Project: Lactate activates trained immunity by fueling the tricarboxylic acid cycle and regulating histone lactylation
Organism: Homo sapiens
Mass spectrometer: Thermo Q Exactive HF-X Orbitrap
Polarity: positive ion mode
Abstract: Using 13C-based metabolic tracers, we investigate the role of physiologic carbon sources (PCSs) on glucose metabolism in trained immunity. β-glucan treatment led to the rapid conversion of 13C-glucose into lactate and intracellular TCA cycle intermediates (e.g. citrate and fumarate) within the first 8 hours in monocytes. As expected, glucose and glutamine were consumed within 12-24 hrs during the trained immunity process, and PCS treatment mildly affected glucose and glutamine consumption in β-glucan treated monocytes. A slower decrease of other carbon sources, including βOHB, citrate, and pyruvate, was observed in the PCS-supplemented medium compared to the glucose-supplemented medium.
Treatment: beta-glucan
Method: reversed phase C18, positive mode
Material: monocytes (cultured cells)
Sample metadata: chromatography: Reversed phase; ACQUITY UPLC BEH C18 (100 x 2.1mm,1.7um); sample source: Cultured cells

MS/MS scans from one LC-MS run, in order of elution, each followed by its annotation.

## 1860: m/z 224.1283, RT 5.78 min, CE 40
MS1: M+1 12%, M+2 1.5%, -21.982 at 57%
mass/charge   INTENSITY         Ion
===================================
     58.065         105    C3H8N+
     60.081          48   C3H10N+
     79.054         167     C6H7+
     91.054         157     C7H7+
     93.070         517     C7H9+
     95.049          67    C6H7O+
    119.049          69    C8H7O+
    121.065         166    C8H9O+
    165.055         358   C9H9O3+
    224.128         999 precursor
Composition C12H18NO3+; not identified further. Estimated probability 1.00.
Chance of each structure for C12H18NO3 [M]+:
- tyrosine betaine, C[N+](C)(C)C(Cc1ccc(O)cc1)C(=O)O 10%
- C[N+](C)(C)CC(OC(=O)O)c1ccccc1 (in silico) 5%
- other 85%

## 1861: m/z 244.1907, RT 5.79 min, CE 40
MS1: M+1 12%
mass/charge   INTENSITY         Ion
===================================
     69.070         154     C5H9+
     70.065          40    C4H8N+
     86.096          77   C5H12N+
     95.085          48    C7H11+
    130.123         145  C7H16NO+
    173.090          47
    180.175          45  C12H22N+
    198.185         999 C12H24NO+
    217.080          50
    244.191         148 precursor
Likely formula C13H25NO3 ([M+H]+, ion C13H26NO3+). Likely class: Carboxylic acids and derivatives. Estimated probability 0.98.

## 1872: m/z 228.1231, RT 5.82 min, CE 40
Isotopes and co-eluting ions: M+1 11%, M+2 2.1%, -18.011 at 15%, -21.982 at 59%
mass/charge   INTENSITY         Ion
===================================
     55.935          87
     69.070         157     C5H9+
     72.044          67   C3H6NO+
    114.055         843  C5H8NO2+
    121.136          51
    126.055          81  C6H8NO2+
    143.116          42
    182.118         999 C10H16NO2+
Likely formula C11H17NO4 ([M+H]+, ion C11H18NO4+). Likely class: Carboxylic acids and derivatives. Estimated probability 0.95.
Chance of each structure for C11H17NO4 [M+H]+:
- 2-(2,6-dioxopiperidin-1-yl)-4-methylpentanoic acid, CC(C)CC(C(=O)O)N1C(=O)CCCC1=O 14%
- 2-(2,6-dioxopiperidin-1-yl)-3-methylpentanoic acid, CCC(C)C(C(=O)O)N1C(=O)CCCC1=O 14%
- 2-(2,6-dioxopiperidin-1-yl)hexanoic acid, CCCCC(C(=O)O)N1C(=O)CCCC1=O 8%
- other 64%

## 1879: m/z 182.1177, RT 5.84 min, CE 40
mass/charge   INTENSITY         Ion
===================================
     55.935         139
     69.070         318     C5H9+
     72.045         152   C3H6NO+
     87.044          60   C4H7O2+
     96.081          87   C6H10N+
    114.055         999  C5H8NO2+
    126.055          82  C6H8NO2+
    140.107          59  C8H14NO+
    154.907         191
    182.118         225 precursor
Likely formula C10H15NO2 ([M+H]+, ion C10H16NO2+). Estimated probability 0.94.

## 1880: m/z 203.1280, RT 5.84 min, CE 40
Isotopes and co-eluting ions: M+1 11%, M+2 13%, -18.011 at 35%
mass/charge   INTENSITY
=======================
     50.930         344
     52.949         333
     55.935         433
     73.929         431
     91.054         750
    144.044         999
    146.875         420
Unassigned.

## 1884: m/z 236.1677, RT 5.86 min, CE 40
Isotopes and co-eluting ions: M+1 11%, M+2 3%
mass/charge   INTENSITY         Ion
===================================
     56.050         305    C3H6N+
     93.037          45   C3H9OS+
    104.071         999 C4H10NO2+
    105.073         227
    107.052         107  C4H11OS+
    133.104         187   C7H17S+
    135.084         115  C6H15OS+
    171.120         248  C10H19S+
    177.055          45
    236.167         460 precursor
C11H26NO2S+ fits the precursor and fragments; [M+H]+ of C11H25NO2S. Structure not assigned.

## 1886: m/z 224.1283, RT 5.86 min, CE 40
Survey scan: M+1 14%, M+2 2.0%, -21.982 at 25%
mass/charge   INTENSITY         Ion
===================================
     58.065          90    C3H8N+
     60.081          51   C3H10N+
     79.054         169     C6H7+
     91.054         164     C7H7+
     93.070         587     C7H9+
     95.049          78    C6H7O+
    119.049          71    C8H7O+
    121.065         177    C8H9O+
    165.055         403   C9H9O3+
    224.128         999 precursor
Composition C12H18NO3+; not identified further. Estimated probability 1.00.
Chance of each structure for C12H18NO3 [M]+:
- tyrosine betaine, C[N+](C)(C)C(Cc1ccc(O)cc1)C(=O)O 10%
- C[N+](C)(C)CC(OC(=O)O)c1ccccc1 (in silico) 5%
- other 85%

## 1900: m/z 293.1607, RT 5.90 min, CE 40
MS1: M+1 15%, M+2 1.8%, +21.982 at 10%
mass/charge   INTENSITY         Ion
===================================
    137.046         999  C5H5N4O+
    293.161         417 precursor
Ion C14H21N4O3+; neutral C14H20N4O3, RDBE 7; structure open.

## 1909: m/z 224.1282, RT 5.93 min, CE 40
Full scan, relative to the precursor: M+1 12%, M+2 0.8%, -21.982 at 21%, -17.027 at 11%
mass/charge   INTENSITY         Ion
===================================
     58.065          88    C3H8N+
     60.081          75   C3H10N+
     79.054         159     C6H7+
     91.054         147     C7H7+
     93.070         618     C7H9+
     95.049         108    C6H7O+
    119.049          66    C8H7O+
    121.065         241    C8H9O+
    165.055         427   C9H9O3+
    224.128         999 precursor
Composition C12H18NO3+; not identified further. Estimated probability 1.00.
Chance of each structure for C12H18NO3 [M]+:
- tyrosine betaine, C[N+](C)(C)C(Cc1ccc(O)cc1)C(=O)O 10%
- C[N+](C)(C)CC(OC(=O)O)c1ccccc1 (in silico) 5%
- other 85%

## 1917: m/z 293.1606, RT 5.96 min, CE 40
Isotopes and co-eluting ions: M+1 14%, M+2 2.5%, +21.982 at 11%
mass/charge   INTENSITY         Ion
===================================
    137.046         999  C5H5N4O+
    293.160         406 precursor
Formula C14H20N4O3 ([M+H]+), rings plus double bonds: 7. No structure assigned.

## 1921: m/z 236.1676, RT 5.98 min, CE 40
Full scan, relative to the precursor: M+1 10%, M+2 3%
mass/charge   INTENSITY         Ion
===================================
     56.050         226    C3H6N+
     93.037          31
    104.071         999 C4H10NO2+
    105.073         222
    107.052          73  C4H11OS+
    121.068          30
    133.104         166   C7H17S+
    135.084         103  C6H15OS+
    171.120         188  C10H19S+
    236.167         388 precursor
Ion C11H26NO2S+; neutral C11H25NO2S, RDBE 0; structure open.

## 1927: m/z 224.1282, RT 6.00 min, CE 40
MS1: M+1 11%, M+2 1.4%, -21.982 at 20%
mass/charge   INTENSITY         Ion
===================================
     58.065          93    C3H8N+
     60.081          61   C3H10N+
     79.054         170     C6H7+
     91.054         213     C7H7+
     93.070         599     C7H9+
     95.049          70    C6H7O+
    119.050          82    C8H7O+
    121.065         213    C8H9O+
    165.055         470   C9H9O3+
    224.128         999 precursor
Composition C12H18NO3+; not identified further. Estimated probability 1.00.
Chance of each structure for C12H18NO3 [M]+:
- tyrosine betaine, C[N+](C)(C)C(Cc1ccc(O)cc1)C(=O)O 10%
- C[N+](C)(C)CC(OC(=O)O)c1ccccc1 (in silico) 5%
- other 85%

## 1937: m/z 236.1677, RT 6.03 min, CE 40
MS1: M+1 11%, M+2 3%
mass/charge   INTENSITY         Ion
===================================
     56.050         254    C3H6N+
     77.042          38
    104.071         999 C4H10NO2+
    105.073         242
    107.052          71  C4H11OS+
    133.104         173   C7H17S+
    135.084         143  C6H15OS+
    143.089          41   C8H15S+
    171.120         235  C10H19S+
    236.167         434 precursor
Formula only (level 4): C11H25NO2S, [M+H]+.

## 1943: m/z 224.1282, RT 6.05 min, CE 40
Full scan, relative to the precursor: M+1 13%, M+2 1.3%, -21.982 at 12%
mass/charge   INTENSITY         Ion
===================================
     58.065         104    C3H8N+
     60.081          50   C3H10N+
     79.054         193     C6H7+
     91.054         179     C7H7+
     93.070         566     C7H9+
     95.049         110    C6H7O+
    119.049          54    C8H7O+
    121.065         228    C8H9O+
    165.055         470   C9H9O3+
    224.128         999 precursor
Composition C12H18NO3+; not identified further. Estimated probability 1.00.
Chance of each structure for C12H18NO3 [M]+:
- tyrosine betaine, C[N+](C)(C)C(Cc1ccc(O)cc1)C(=O)O 10%
- C[N+](C)(C)CC(OC(=O)O)c1ccccc1 (in silico) 5%
- other 85%

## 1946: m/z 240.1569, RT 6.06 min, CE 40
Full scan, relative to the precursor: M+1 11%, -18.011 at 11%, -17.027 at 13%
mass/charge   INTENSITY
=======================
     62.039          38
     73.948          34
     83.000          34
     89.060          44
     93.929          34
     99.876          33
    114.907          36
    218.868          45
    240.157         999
No confident match or formula.

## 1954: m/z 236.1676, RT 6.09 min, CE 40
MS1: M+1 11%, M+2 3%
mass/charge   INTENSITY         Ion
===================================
     56.050         296    C3H6N+
    104.071         999 C4H10NO2+
    105.073         231
    107.052          71  C4H11OS+
    109.031          39
    133.104         174   C7H17S+
    135.084          96  C6H15OS+
    143.089          34
    171.120         179  C10H19S+
    236.167         426 precursor
Formula only (level 4): ion C11H26NO2S+; adduct uncertain.

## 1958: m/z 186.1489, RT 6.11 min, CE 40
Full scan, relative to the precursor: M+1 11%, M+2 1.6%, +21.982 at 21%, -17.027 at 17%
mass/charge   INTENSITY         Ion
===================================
     67.054         561     C5H7+
     71.049         373    C4H7O+
     81.070         164     C6H9+
     91.054         222     C7H7+
     93.070         285     C7H9+
     95.086         673    C7H11+
    109.101         520    C8H13+
    119.086         179    C9H11+
    137.096         471   C9H13O+
    186.149         999 precursor
Likely formula C10H19NO2 ([M+H]+, ion C10H20NO2+). Estimated probability 0.85.

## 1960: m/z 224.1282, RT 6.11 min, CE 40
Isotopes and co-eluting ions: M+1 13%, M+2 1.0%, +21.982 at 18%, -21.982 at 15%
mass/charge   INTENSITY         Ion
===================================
     58.065         101    C3H8N+
     60.081          51   C3H10N+
     79.054         183     C6H7+
     91.054         204     C7H7+
     93.070         627     C7H9+
     95.049         105    C6H7O+
    119.049          78    C8H7O+
    121.065         211    C8H9O+
    165.055         389   C9H9O3+
    224.128         999 precursor
Composition C12H18NO3+; not identified further. Estimated probability 1.00.
Chance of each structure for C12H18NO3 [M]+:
- tyrosine betaine, C[N+](C)(C)C(Cc1ccc(O)cc1)C(=O)O 10%
- C[N+](C)(C)CC(OC(=O)O)c1ccccc1 (in silico) 5%
- other 85%

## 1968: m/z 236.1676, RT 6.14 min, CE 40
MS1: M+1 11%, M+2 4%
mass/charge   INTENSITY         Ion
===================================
     56.050         289    C3H6N+
     57.034          35
    104.071         999 C4H10NO2+
    105.073         228
    107.052          94  C4H11OS+
    133.104         186   C7H17S+
    135.084          86  C6H15OS+
    143.089          38
    171.120         235  C10H19S+
    236.168         470 precursor
Level 4: C11H25NO2S | [M+H]+.

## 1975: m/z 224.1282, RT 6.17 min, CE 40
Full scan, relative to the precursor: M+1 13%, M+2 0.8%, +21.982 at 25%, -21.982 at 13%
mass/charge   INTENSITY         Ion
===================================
     58.065          92    C3H8N+
     60.081          67   C3H10N+
     79.054         225     C6H7+
     91.054         177     C7H7+
     93.070         672     C7H9+
     95.049          85    C6H7O+
    119.049          63    C8H7O+
    121.065         247    C8H9O+
    165.055         517   C9H9O3+
    224.128         999 precursor
Composition C12H18NO3+; not identified further. Estimated probability 1.00.
Chance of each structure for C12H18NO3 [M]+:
- tyrosine betaine, C[N+](C)(C)C(Cc1ccc(O)cc1)C(=O)O 10%
- C[N+](C)(C)CC(OC(=O)O)c1ccccc1 (in silico) 5%
- other 85%

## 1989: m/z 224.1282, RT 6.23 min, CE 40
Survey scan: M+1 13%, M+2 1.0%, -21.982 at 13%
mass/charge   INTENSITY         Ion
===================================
     58.065         108    C3H8N+
     60.081          58   C3H10N+
     79.054         215     C6H7+
     91.054         212     C7H7+
     93.070         651     C7H9+
     95.049          95    C6H7O+
    119.049          53    C8H7O+
    121.065         256    C8H9O+
    165.055         457   C9H9O3+
    224.128         999 precursor
Composition C12H18NO3+; not identified further. Estimated probability 1.00.
Chance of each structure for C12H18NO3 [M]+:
- tyrosine betaine, C[N+](C)(C)C(Cc1ccc(O)cc1)C(=O)O 10%
- C[N+](C)(C)CC(OC(=O)O)c1ccccc1 (in silico) 5%
- other 85%

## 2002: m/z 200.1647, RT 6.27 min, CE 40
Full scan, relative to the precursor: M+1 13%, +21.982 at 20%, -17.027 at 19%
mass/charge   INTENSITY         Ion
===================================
     67.054         444     C5H7+
     69.070         235     C5H9+
     71.049         142    C4H7O+
     79.054         141     C6H7+
     81.070         999     C6H9+
     85.065         282    C5H9O+
     95.086         984    C7H11+
    147.117         296   C11H15+
    165.128         229  C11H17O+
    182.118         140
Composition C11H22NO2+; not identified further. Estimated probability 0.98.

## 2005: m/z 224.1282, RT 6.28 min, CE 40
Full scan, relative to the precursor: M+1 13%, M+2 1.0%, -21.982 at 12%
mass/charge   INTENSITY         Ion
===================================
     58.065          90    C3H8N+
     60.081          67   C3H10N+
     79.054         168     C6H7+
     91.054         206     C7H7+
     93.070         588     C7H9+
     95.049          93    C6H7O+
    119.049          68    C8H7O+
    121.065         225    C8H9O+
    165.055         406   C9H9O3+
    224.128         999 precursor
Composition C12H18NO3+; not identified further. Estimated probability 1.00.
Chance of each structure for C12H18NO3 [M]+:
- tyrosine betaine, C[N+](C)(C)C(Cc1ccc(O)cc1)C(=O)O 10%
- C[N+](C)(C)CC(OC(=O)O)c1ccccc1 (in silico) 5%
- other 85%

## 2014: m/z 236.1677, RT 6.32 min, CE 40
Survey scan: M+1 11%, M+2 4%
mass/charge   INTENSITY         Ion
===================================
     56.050         290    C3H6N+
     74.060          50   C3H8NO+
    104.071         999 C4H10NO2+
    105.073         199
    107.052          78  C4H11OS+
    133.104         200   C7H17S+
    135.084          88  C6H15OS+
    143.089          60   C8H15S+
    171.120         216  C10H19S+
    236.168         407 precursor
Formula only (level 4): ion C11H26NO2S+; adduct uncertain.

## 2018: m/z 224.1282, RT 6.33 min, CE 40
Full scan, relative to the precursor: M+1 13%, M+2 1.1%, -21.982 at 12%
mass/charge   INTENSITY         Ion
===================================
     58.065          84    C3H8N+
     60.081          56   C3H10N+
     79.054         199     C6H7+
     91.054         144     C7H7+
     93.070         547     C7H9+
     95.049          70    C6H7O+
    119.049          37    C8H7O+
    121.065         192    C8H9O+
    165.055         400   C9H9O3+
    224.128         999 precursor
Composition C12H18NO3+; not identified further. Estimated probability 1.00.
Chance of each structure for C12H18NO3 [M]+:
- tyrosine betaine, C[N+](C)(C)C(Cc1ccc(O)cc1)C(=O)O 10%
- C[N+](C)(C)CC(OC(=O)O)c1ccccc1 (in silico) 5%
- other 85%

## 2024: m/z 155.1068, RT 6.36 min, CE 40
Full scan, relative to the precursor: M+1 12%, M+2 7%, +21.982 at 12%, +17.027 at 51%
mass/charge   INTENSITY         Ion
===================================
     55.054         251     C4H7+
     67.054         999     C5H7+
     71.049         247    C4H7O+
     71.086         424    C5H11+
     81.070         287     C6H9+
     85.028         302   C4H5O2+
     93.070         317     C7H9+
     95.049         187    C6H7O+
     95.086         917    C7H11+
    109.101         767    C8H13+
Composition C9H15O2+; not identified further. Estimated probability 1.00.
Chance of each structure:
- 5-pentyl-3H-furan-2-one, CCCCCC1=CCC(=O)O1 as [M+H]+ 9%
- 4-oxononanoic acid, CCCCCC(=O)CCC(=O)O as [M+H-H2O]+ 6%
- other 85%

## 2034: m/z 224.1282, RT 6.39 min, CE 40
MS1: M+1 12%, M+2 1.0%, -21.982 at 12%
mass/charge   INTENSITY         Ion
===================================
     58.065          84    C3H8N+
     60.081          53   C3H10N+
     79.054         175     C6H7+
     91.054         166     C7H7+
     93.070         560     C7H9+
     95.049          78    C6H7O+
    119.049          46    C8H7O+
    121.065         212    C8H9O+
    165.055         414   C9H9O3+
    224.128         999 precursor
Composition C12H18NO3+; not identified further. Estimated probability 1.00.
Chance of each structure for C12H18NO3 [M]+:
- tyrosine betaine, C[N+](C)(C)C(Cc1ccc(O)cc1)C(=O)O 10%
- C[N+](C)(C)CC(OC(=O)O)c1ccccc1 (in silico) 5%
- other 85%

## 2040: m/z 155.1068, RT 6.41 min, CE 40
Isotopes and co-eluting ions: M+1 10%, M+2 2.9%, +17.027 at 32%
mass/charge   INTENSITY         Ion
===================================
     55.055         199     C4H7+
     67.054         999     C5H7+
     71.049         215    C4H7O+
     71.086         330    C5H11+
     81.070         265     C6H9+
     85.028         327   C4H5O2+
     93.070         192     C7H9+
     95.086         988    C7H11+
     99.081         262   C6H11O+
    109.101         699    C8H13+
Composition C9H15O2+; not identified further. Estimated probability 1.00.
Chance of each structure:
- 5-pentyl-3H-furan-2-one, CCCCCC1=CCC(=O)O1 as [M+H]+ 9%
- 4-oxononanoic acid, CCCCCC(=O)CCC(=O)O as [M+H-H2O]+ 6%
- other 85%

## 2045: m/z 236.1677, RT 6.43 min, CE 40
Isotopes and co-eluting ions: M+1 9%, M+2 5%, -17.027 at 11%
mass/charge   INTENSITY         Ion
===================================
     56.050         305    C3H6N+
     93.057         145
    104.071         999 C4H10NO2+
    105.073         200
    107.052          48  C4H11OS+
    133.104         168   C7H17S+
    135.083         124  C6H15OS+
    171.120         147  C10H19S+
    177.055          74
    236.167         364 precursor
The ion is best explained as C11H26NO2S+.

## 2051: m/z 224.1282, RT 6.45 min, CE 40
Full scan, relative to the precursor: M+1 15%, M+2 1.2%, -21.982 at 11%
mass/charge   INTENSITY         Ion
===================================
     58.065          95    C3H8N+
     60.081          65   C3H10N+
     79.054         189     C6H7+
     91.054         183     C7H7+
     93.070         574     C7H9+
     95.049          47    C6H7O+
    119.049          99    C8H7O+
    121.065         236    C8H9O+
    165.055         434   C9H9O3+
    224.128         999 precursor
Composition C12H18NO3+; not identified further. Estimated probability 1.00.
Chance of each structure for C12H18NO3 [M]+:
- tyrosine betaine, C[N+](C)(C)C(Cc1ccc(O)cc1)C(=O)O 10%
- C[N+](C)(C)CC(OC(=O)O)c1ccccc1 (in silico) 5%
- other 85%

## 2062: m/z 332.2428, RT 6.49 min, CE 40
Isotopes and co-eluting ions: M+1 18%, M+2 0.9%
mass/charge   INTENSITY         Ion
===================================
     60.081          66   C3H10N+
     69.070          51     C5H9+
     85.028         999   C4H5O2+
    144.102          35
    145.050          55   C6H9O4+
    255.159          36
    302.173         117
    316.188          30
    332.243         780 precursor
CAR 10:0;O, C17H33NO5, [M+H]+; acylcarnitine by its class-specific fragments.

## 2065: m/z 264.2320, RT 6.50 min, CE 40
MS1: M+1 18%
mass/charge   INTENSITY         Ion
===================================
    203.143         158
    219.174         999  C15H23O+
Composition C17H30NO+; not identified further. Likely class: Benzene and substituted derivatives. Estimated probability 1.00.

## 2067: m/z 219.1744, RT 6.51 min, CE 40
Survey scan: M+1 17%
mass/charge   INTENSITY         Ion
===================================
     81.070          17     C6H9+
    105.070          17     C8H9+
    107.086          15    C8H11+
    119.086          39    C9H11+
    121.101          41    C9H13+
    133.101          45   C10H13+
    161.096          16  C11H13O+
    161.133          30   C12H17+
    203.143         307  C14H19O+
    219.174         999 precursor
Composition C15H23O+; not identified further. Likely class: Benzene and substituted derivatives. Estimated probability 1.00.

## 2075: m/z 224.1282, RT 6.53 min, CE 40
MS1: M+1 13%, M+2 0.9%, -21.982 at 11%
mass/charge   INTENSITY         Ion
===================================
     58.065         124    C3H8N+
     60.081          71   C3H10N+
     79.054         219     C6H7+
     91.054         186     C7H7+
     93.070         657     C7H9+
     95.049          97    C6H7O+
    119.049          76    C8H7O+
    121.065         294    C8H9O+
    165.055         486   C9H9O3+
    224.128         999 precursor
Composition C12H18NO3+; not identified further. Estimated probability 1.00.
Chance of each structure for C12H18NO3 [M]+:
- tyrosine betaine, C[N+](C)(C)C(Cc1ccc(O)cc1)C(=O)O 10%
- C[N+](C)(C)CC(OC(=O)O)c1ccccc1 (in silico) 5%
- other 85%

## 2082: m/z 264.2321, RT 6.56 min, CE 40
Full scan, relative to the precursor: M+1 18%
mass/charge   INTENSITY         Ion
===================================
    203.143         159
    219.174         999  C15H23O+
    219.875          32
Composition C17H30NO+; not identified further. Likely class: Benzene and substituted derivatives. Estimated probability 1.00.

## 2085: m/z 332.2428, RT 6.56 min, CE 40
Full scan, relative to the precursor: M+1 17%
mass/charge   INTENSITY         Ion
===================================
     60.081          68   C3H10N+
     69.070          53     C5H9+
     85.028         999   C4H5O2+
    144.102          42 C7H14NO2+
    145.050          63   C6H9O4+
    255.159          31
    273.169          31
    302.174          46
    332.243         688 precursor
Level 3: CAR 10:0;O | C17H33NO5 | [M+H]+.

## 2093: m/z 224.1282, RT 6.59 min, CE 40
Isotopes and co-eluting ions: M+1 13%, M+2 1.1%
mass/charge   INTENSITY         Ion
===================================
     58.065          82    C3H8N+
     60.081          69   C3H10N+
     79.054         191     C6H7+
     91.054         171     C7H7+
     93.070         595     C7H9+
     95.049         104    C6H7O+
    119.049          68    C8H7O+
    121.065         241    C8H9O+
    165.055         470   C9H9O3+
    224.128         999 precursor
Composition C12H18NO3+; not identified further. Estimated probability 1.00.
Chance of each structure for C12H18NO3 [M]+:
- tyrosine betaine, C[N+](C)(C)C(Cc1ccc(O)cc1)C(=O)O 10%
- C[N+](C)(C)CC(OC(=O)O)c1ccccc1 (in silico) 5%
- other 85%

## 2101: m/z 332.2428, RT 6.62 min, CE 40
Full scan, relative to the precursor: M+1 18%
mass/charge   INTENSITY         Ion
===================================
     60.081          76   C3H10N+
     69.070          61     C5H9+
     85.028         999   C4H5O2+
    103.039          31
    144.102          39
    145.050          72   C6H9O4+
    255.159          37
    302.173          38
    332.242         799 precursor
Level 3: CAR 10:0;O | C17H33NO5 | [M+H]+.
